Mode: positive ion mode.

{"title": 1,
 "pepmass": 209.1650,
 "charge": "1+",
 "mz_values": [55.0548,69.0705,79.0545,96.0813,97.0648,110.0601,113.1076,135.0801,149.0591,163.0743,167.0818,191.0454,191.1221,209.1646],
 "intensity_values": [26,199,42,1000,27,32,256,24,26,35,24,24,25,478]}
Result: Ion formula C12H21N2O+; adduct and structure open. Eluted at 1.9 min.
Annotated peaks: 69.0705 = C5H9+ loss of C7H12N2O | 79.0545 = C6H7+ loss of C6H14N2O | 96.0813 = C6H10N+ loss of C6H11NO | 113.1076 = C6H13N2+ loss of C6H8O | 209.1646 = C12H21N2O+ (precursor)

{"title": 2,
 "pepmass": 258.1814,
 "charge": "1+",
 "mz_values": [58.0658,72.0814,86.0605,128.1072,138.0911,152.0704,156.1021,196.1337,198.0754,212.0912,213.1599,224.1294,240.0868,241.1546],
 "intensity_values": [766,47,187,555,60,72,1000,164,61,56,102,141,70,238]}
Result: Ion formula C12H24N3O3+; adduct and structure open. Likely class: Carboxylic acids and derivatives. Eluted at 1.8 min.
Annotated peaks: 58.0658 = C3H8N+ | 72.0814 = C4H10N+ loss of C8H14N2O3 | 86.0605 = C4H8NO+ loss of C8H16N2O2 | 128.1072 = C7H14NO+ loss of C5H10N2O2 | 138.0911 = C8H12NO+ loss of C4H12N2O2 | 156.1021 = C8H14NO2+ loss of C4H10N2O | 196.1337 = C11H18NO2+ loss of CH6N2O | 213.1599 = C11H21N2O2+ loss of CH3NO | 241.1546 = C12H21N2O3+ loss of NH3

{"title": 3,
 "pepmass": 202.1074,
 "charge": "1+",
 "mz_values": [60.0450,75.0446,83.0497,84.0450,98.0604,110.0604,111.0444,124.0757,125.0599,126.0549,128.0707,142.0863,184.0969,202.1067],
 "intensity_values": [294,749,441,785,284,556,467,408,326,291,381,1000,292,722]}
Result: Ion formula C9H16NO4+; adduct and structure open. Eluted at 1.4 min.
Annotated peaks: 60.0450 = C2H6NO+ loss of C7H10O3 | 75.0446 = C3H7O2+ loss of C6H9NO2 | 83.0497 = C5H7O+ loss of C4H9NO3 | 84.0450 = C4H6NO+ loss of C5H10O3 | 98.0604 = C5H8NO+ loss of C4H8O3 | 110.0604 = C6H8NO+ loss of C3H8O3 | 111.0444 = C6H7O2+ loss of C3H9NO2 | 124.0757 = C7H10NO+ loss of C2H6O3 | 125.0599 = C7H9O2+ loss of C2H7NO2 | 126.0549 = C6H8NO2+ loss of C3H8O2 | 128.0707 = C6H10NO2+ loss of C3H6O2 | 142.0863 = C7H12NO2+ loss of C2H4O2 | 184.0969 = C9H14NO3+ loss of H2O | 202.1067 = C9H16NO4+ (precursor)

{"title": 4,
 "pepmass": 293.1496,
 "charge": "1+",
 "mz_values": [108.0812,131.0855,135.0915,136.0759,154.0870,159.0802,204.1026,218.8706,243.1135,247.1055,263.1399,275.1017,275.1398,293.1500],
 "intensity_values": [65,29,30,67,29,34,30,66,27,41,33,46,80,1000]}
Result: Ion formula C15H21N2O4+; adduct and structure open. Eluted at 1.7 min.
Annotated peaks: 108.0812 = C7H10N+ loss of C8H11NO4 | 131.0855 = C10H11+ loss of C5H10N2O4 | 135.0915 = C8H11N2+ loss of C7H10O4 | 136.0759 = C8H10NO+ loss of C7H11NO3 | 154.0870 = C8H12NO2+ loss of C7H9NO2 | 159.0802 = C11H11O+ loss of C4H10N2O3 | 204.1026 = C12H14NO2+ loss of C3H7NO2 | 243.1135 = C14H15N2O2+ loss of CH6O2 | 263.1399 = C14H19N2O3+ loss of CH2O | 275.1398 = C15H19N2O3+ loss of H2O | 293.1500 = C15H21N2O4+ (precursor)

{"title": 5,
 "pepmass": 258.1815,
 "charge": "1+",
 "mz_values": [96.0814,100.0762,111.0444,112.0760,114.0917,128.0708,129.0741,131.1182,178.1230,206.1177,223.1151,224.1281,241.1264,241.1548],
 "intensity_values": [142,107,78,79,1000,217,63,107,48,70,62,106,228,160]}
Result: Ion formula C12H24N3O3+; adduct and structure open. Eluted at 1.7 min.
Annotated peaks: 96.0814 = C6H10N+ loss of C6H14N2O3 | 100.0762 = C5H10NO+ loss of C7H14N2O2 | 111.0444 = C6H7O2+ loss of C6H17N3O | 112.0760 = C6H10NO+ loss of C6H14N2O2 | 114.0917 = C6H12NO+ loss of C6H12N2O2 | 128.0708 = C6H10NO2+ loss of C6H14N2O | 131.1182 = C6H15N2O+ loss of C6H9NO2 | 178.1230 = C11H16NO+ loss of CH8N2O2 | 241.1548 = C12H21N2O3+ loss of NH3

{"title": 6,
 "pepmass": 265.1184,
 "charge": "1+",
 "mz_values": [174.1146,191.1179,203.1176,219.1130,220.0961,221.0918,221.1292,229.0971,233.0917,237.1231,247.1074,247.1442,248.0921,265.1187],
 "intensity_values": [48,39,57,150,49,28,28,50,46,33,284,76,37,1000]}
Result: Ion formula C13H17N2O4+; adduct and structure open. Eluted at 1.4 min.
Annotated peaks: 191.1179 = C11H15N2O+ loss of C2H2O3 | 203.1176 = C12H15N2O+ loss of CH2O3 | 219.1130 = C12H15N2O2+ loss of CH2O2 | 221.0918 = C11H13N2O3+ loss of C2H4O | 221.1292 = C12H17N2O2+ loss of CO2 | 229.0971 = C13H13N2O2+ loss of 2 H2O | 233.0917 = C12H13N2O3+ loss of CH4O | 237.1231 = C12H17N2O3+ loss of CO | 247.1074 = C13H15N2O3+ loss of H2O | 248.0921 = C13H14NO4+ loss of NH3 | 265.1187 = C13H17N2O4+ (precursor)

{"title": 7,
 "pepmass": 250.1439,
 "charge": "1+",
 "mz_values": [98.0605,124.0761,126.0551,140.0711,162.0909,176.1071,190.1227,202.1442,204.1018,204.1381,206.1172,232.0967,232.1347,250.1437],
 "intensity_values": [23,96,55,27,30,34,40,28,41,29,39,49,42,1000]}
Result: Ion formula C14H20NO3+; adduct and structure open. Eluted at 1.4 min.
Annotated peaks: 98.0605 = C5H8NO+ loss of C9H12O2 | 124.0761 = C7H10NO+ loss of C7H10O2 | 126.0551 = C6H8NO2+ loss of C8H12O | 140.0711 = C7H10NO2+ loss of C7H10O | 162.0909 = C10H12NO+ loss of C4H8O2 | 176.1071 = C11H14NO+ loss of C3H6O2 | 190.1227 = C12H16NO+ loss of C2H4O2 | 204.1018 = C12H14NO2+ loss of C2H6O | 204.1381 = C13H18NO+ loss of CH2O2 | 206.1172 = C12H16NO2+ loss of C2H4O | 232.1347 = C14H18NO2+ loss of H2O | 250.1437 = C14H20NO3+ (precursor)

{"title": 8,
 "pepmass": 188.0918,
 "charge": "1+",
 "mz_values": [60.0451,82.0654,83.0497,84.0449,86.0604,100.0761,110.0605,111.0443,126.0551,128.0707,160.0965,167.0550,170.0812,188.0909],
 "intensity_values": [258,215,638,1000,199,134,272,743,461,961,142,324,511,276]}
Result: Ion formula C8H14NO4+; adduct and structure open. Likely class: Organooxygen compounds. Eluted at 1.4 min.
Annotated peaks: 60.0451 = C2H6NO+ loss of C6H8O3 | 82.0654 = C5H8N+ loss of C3H6O4 | 83.0497 = C5H7O+ loss of C3H7NO3 | 84.0449 = C4H6NO+ loss of C4H8O3 | 86.0604 = C4H8NO+ loss of C4H6O3 | 100.0761 = C5H10NO+ loss of C3H4O3 | 110.0605 = C6H8NO+ loss of C2H6O3 | 111.0443 = C6H7O2+ loss of C2H7NO2 | 126.0551 = C6H8NO2+ loss of C2H6O2 | 128.0707 = C6H10NO2+ loss of C2H4O2 | 160.0965 = C7H14NO3+ loss of CO | 170.0812 = C8H12NO3+ loss of H2O | 188.0909 = C8H14NO4+ (precursor)

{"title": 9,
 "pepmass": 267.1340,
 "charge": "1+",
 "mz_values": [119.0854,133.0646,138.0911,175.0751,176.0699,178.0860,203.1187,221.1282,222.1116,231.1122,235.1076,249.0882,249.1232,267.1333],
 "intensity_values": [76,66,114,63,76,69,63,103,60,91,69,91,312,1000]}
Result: Ion formula C13H19N2O4+; adduct and structure open. Eluted at 1.7 min.
Annotated peaks: 119.0854 = C9H11+ loss of C4H8N2O4 | 133.0646 = C9H9O+ loss of C4H10N2O3 | 138.0911 = C8H12NO+ loss of C5H7NO3 | 175.0751 = C11H11O2+ loss of C2H8N2O2 | 178.0860 = C10H12NO2+ loss of C3H7NO2 | 203.1187 = C12H15N2O+ loss of CH2O2 + H2O | 221.1282 = C12H17N2O2+ loss of CH2O2 | 235.1076 = C12H15N2O3+ loss of CH4O | 249.1232 = C13H17N2O3+ loss of H2O | 267.1333 = C13H19N2O4+ (precursor)

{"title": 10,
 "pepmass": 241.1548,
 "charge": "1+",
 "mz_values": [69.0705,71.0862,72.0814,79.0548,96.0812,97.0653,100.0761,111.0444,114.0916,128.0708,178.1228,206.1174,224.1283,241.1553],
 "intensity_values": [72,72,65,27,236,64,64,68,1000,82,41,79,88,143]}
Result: Ion formula C12H21N2O3+; adduct and structure open. Eluted at 1.7 min.
Annotated peaks: 69.0705 = C5H9+ loss of C7H12N2O3 | 71.0862 = C5H11+ loss of C7H10N2O3 | 72.0814 = C4H10N+ loss of C8H11NO3 | 96.0812 = C6H10N+ loss of C6H11NO3 | 97.0653 = C6H9O+ loss of C6H12N2O2 | 100.0761 = C5H10NO+ loss of C7H11NO2 | 111.0444 = C6H7O2+ loss of C6H14N2O | 114.0916 = C6H12NO+ loss of C6H9NO2 | 128.0708 = C6H10NO2+ loss of C6H11NO | 178.1228 = C11H16NO+ loss of CH5NO2 | 206.1174 = C12H16NO2+ loss of H2O + NH3 | 224.1283 = C12H18NO3+ loss of NH3 | 241.1553 = C12H21N2O3+ (precursor)

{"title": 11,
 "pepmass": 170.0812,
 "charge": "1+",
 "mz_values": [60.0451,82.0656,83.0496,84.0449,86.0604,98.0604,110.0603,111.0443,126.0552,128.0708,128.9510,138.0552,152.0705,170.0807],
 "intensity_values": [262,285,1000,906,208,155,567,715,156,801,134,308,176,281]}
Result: Ion formula C8H12NO3+; adduct and structure open. Possibly formed in the source. Eluted at 1.4 min.
Annotated peaks: 60.0451 = C2H6NO+ loss of C6H6O2 | 82.0656 = C5H8N+ loss of C3H4O3 | 83.0496 = C5H7O+ loss of C3H5NO2 | 84.0449 = C4H6NO+ loss of C4H6O2 | 86.0604 = C4H8NO+ loss of C4H4O2 | 98.0604 = C5H8NO+ loss of C3H4O2 | 110.0603 = C6H8NO+ loss of C2H4O2 | 111.0443 = C6H7O2+ loss of C2H5NO | 126.0552 = C6H8NO2+ loss of C2H4O | 128.0708 = C6H10NO2+ loss of C2H2O | 138.0552 = C7H8NO2+ loss of CH4O | 152.0705 = C8H10NO2+ loss of H2O | 170.0807 = C8H12NO3+ (precursor)

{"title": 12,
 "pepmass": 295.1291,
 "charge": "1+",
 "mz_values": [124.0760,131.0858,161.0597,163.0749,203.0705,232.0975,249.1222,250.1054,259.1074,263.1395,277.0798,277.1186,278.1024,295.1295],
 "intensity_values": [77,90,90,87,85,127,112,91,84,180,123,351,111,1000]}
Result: Ion formula C14H19N2O5+; adduct and structure open. Eluted at 1.7 min.
Annotated peaks: 124.0760 = C7H10NO+ loss of C7H9NO4 | 131.0858 = C10H11+ loss of C4H8N2O5 | 161.0597 = C10H9O2+ loss of C4H10N2O3 | 163.0749 = C10H11O2+ loss of C4H8N2O3 | 203.0705 = C12H11O3+ loss of C2H8N2O2 | 232.0975 = C13H14NO3+ loss of CH5NO2 | 259.1074 = C14H15N2O3+ loss of 2 H2O | 277.1186 = C14H17N2O4+ loss of H2O | 278.1024 = C14H16NO5+ loss of NH3 | 295.1295 = C14H19N2O5+ (precursor)

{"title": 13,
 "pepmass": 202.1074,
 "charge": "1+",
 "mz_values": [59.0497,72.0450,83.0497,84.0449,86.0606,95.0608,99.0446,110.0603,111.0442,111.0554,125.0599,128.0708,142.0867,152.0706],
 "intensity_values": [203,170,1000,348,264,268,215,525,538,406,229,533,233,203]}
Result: Ion formula C9H16NO4+; adduct and structure open. Eluted at 1.7 min.
Annotated peaks: 59.0497 = C3H7O+ loss of C6H9NO3 | 72.0450 = C3H6NO+ loss of C6H10O3 | 83.0497 = C5H7O+ loss of C4H9NO3 | 84.0449 = C4H6NO+ loss of C5H10O3 | 86.0606 = C4H8NO+ loss of C5H8O3 | 99.0446 = C5H7O2+ loss of C4H9NO2 | 110.0603 = C6H8NO+ loss of C3H8O3 | 111.0442 = C6H7O2+ loss of C3H9NO2 | 125.0599 = C7H9O2+ loss of C2H7NO2 | 128.0708 = C6H10NO2+ loss of C3H6O2 | 142.0867 = C7H12NO2+ loss of C2H4O2 | 152.0706 = C8H10NO2+ loss of CH6O2

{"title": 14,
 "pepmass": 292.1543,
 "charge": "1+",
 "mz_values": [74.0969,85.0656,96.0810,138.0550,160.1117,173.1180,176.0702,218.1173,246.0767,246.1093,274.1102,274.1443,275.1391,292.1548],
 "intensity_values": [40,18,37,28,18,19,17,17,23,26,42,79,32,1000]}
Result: Ion formula C16H22NO4+; adduct and structure open. Eluted at 1.5 min.
Annotated peaks: 74.0969 = C4H12N+ | 85.0656 = C5H9O+ | 96.0810 = C6H10N+ loss of C10H12O4 | 138.0550 = C7H8NO2+ loss of C9H14O2 | 160.1117 = C11H14N+ loss of C5H8O4 | 173.1180 = C9H17O3+ loss of C7H5NO | 176.0702 = C10H10NO2+ loss of C6H12O2 | 218.1173 = C13H16NO2+ loss of C3H6O2 | 274.1443 = C16H20NO3+ loss of H2O | 292.1548 = C16H22NO4+ (precursor)

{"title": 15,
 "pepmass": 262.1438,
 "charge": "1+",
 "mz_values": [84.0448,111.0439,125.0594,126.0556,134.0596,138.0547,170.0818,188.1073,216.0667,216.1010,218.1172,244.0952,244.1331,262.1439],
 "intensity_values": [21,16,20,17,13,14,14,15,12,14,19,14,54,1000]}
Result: Ion formula C15H20NO3+; adduct and structure open. Eluted at 1.4 min.
Annotated peaks: 84.0448 = C4H6NO+ loss of C11H14O2 | 111.0439 = C6H7O2+ loss of C9H13NO | 125.0594 = C7H9O2+ loss of C8H11NO | 126.0556 = C6H8NO2+ loss of C9H12O | 134.0596 = C8H8NO+ loss of C7H12O2 | 138.0547 = C7H8NO2+ loss of C8H12O | 170.0818 = C8H12NO3+ loss of C7H8 | 188.1073 = C12H14NO+ loss of C3H6O2 | 218.1172 = C13H16NO2+ loss of C2H4O | 244.1331 = C15H18NO2+ loss of H2O | 262.1439 = C15H20NO3+ (precursor)
Possible structures for C15H19NO3 [M+H]+ (probability): ethyl 1-benzyl-4-oxopiperidine-3-carboxylate, CCOC(=O)C1CN(Cc2ccccc2)CCC1=O: 14% | something else: 86%

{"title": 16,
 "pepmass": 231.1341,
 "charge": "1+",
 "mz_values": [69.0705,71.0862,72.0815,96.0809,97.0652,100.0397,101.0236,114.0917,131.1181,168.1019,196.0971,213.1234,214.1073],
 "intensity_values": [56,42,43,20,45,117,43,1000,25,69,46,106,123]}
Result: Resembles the [M+H]+ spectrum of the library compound (NCCCCNC(=O)CCC(=O)O, m/z 189.1234); the precursor differs by +C2H2O. 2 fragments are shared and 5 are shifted. That gives C10H18N2O4 ([M+H]+). The scaffold is a hypothesis. Eluted at 1.4 min.
Annotated peaks: 72.0815 = C4H10N+ loss of C6H9NO4 | 97.0652 = C6H9O+ loss of C4H10N2O3 | 100.0397 = C4H6NO2+ loss of C6H13NO2 | 101.0236 = C4H5O3+ loss of C6H14N2O | 114.0917 = C6H12NO+ loss of C4H7NO3 | 168.1019 = C9H14NO2+ loss of CH5NO2 | 196.0971 = C10H14NO3+ loss of H2O + NH3 | 214.1073 = C10H16NO4+ loss of NH3

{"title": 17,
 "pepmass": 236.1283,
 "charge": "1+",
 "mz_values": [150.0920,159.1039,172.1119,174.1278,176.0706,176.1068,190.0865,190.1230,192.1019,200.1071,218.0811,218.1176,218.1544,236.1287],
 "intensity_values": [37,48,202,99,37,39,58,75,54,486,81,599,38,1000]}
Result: Likely formula C13H17NO3 ([M+H]+, ion C13H18NO3+). Eluted at 1.4 min.
Annotated peaks: 150.0920 = C9H12NO+ loss of C4H6O2 | 172.1119 = C12H14N+ loss of CH2O2 + H2O | 174.1278 = C12H16N+ loss of CH2O3 | 176.0706 = C10H10NO2+ loss of C3H8O | 176.1068 = C11H14NO+ loss of C2H4O2 | 190.0865 = C11H12NO2+ loss of C2H6O | 190.1230 = C12H16NO+ loss of CH2O2 | 192.1019 = C11H14NO2+ loss of C2H4O | 200.1071 = C13H14NO+ loss of 2 H2O | 218.1176 = C13H16NO2+ loss of H2O | 236.1287 = C13H18NO3+ (precursor)
Possible structures for C13H17NO3 [M+H]+ (probability): Virosine B, O=C1C=C2CC3C(O)CC2(O1)C1CCCCN31: 8% | O=C1C=C2CC(O)C3CC2(O1)C1CCCCN31: 4% | something else: 88%

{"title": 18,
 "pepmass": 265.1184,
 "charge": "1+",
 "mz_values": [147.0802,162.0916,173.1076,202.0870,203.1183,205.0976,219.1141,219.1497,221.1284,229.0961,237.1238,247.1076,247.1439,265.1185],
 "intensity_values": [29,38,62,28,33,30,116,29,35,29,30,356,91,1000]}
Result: Ion formula C13H17N2O4+; adduct and structure open. Eluted at 1.5 min.
Annotated peaks: 147.0802 = C10H11O+ loss of C3H6N2O3 | 162.0916 = C10H12NO+ loss of C3H5NO3 | 173.1076 = C11H13N2+ loss of C2H4O4 | 202.0870 = C12H12NO2+ loss of CH5NO2 | 203.1183 = C12H15N2O+ loss of CH2O3 | 205.0976 = C11H13N2O2+ loss of C2H4O2 | 219.1141 = C12H15N2O2+ loss of CH2O2 | 221.1284 = C12H17N2O2+ loss of CO2 | 237.1238 = C12H17N2O3+ loss of CO | 247.1076 = C13H15N2O3+ loss of H2O | 265.1185 = C13H17N2O4+ (precursor)

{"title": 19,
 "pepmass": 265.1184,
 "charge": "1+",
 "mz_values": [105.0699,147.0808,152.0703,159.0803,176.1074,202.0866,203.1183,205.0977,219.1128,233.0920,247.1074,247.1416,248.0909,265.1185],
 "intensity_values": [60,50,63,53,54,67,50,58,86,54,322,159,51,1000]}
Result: Ion formula C13H17N2O4+; adduct and structure open. Eluted at 1.6 min.
Annotated peaks: 105.0699 = C8H9+ loss of C5H8N2O4 | 147.0808 = C10H11O+ loss of C3H6N2O3 | 152.0703 = C8H10NO2+ loss of C5H7NO2 | 159.0803 = C11H11O+ loss of C2H6N2O3 | 176.1074 = C11H14NO+ loss of C2H3NO3 | 202.0866 = C12H12NO2+ loss of CH5NO2 | 203.1183 = C12H15N2O+ loss of CH2O3 | 205.0977 = C11H13N2O2+ loss of C2H4O2 | 219.1128 = C12H15N2O2+ loss of CH2O2 | 233.0920 = C12H13N2O3+ loss of CH4O | 247.1074 = C13H15N2O3+ loss of H2O | 265.1185 = C13H17N2O4+ (precursor)

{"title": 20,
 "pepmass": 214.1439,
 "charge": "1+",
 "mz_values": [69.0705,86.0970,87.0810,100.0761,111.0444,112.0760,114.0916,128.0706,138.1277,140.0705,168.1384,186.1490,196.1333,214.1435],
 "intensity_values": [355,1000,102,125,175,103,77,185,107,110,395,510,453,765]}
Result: Ion formula C11H20NO3+; adduct and structure open. Eluted at 1.7 min.
Annotated peaks: 69.0705 = C5H9+ loss of C6H11NO3 | 86.0970 = C5H12N+ loss of C6H8O3 | 87.0810 = C5H11O+ loss of C6H9NO2 | 100.0761 = C5H10NO+ loss of C6H10O2 | 111.0444 = C6H7O2+ loss of C5H13NO | 112.0760 = C6H10NO+ loss of C5H10O2 | 114.0916 = C6H12NO+ loss of C5H8O2 | 128.0706 = C6H10NO2+ loss of C5H10O | 138.1277 = C9H16N+ loss of C2H4O3 | 140.0705 = C7H10NO2+ loss of C4H10O | 168.1384 = C10H18NO+ loss of CH2O2 | 186.1490 = C10H20NO2+ loss of CO | 196.1333 = C11H18NO2+ loss of H2O | 214.1435 = C11H20NO3+ (precursor)

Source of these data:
Source given for the study: environmental samples
Mass spectrometer: Q Exactive
Material: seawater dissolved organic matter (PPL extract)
Setting: shipboard incubation experiment
Method: LC-MS/MS positive mode, Q Exactive
Data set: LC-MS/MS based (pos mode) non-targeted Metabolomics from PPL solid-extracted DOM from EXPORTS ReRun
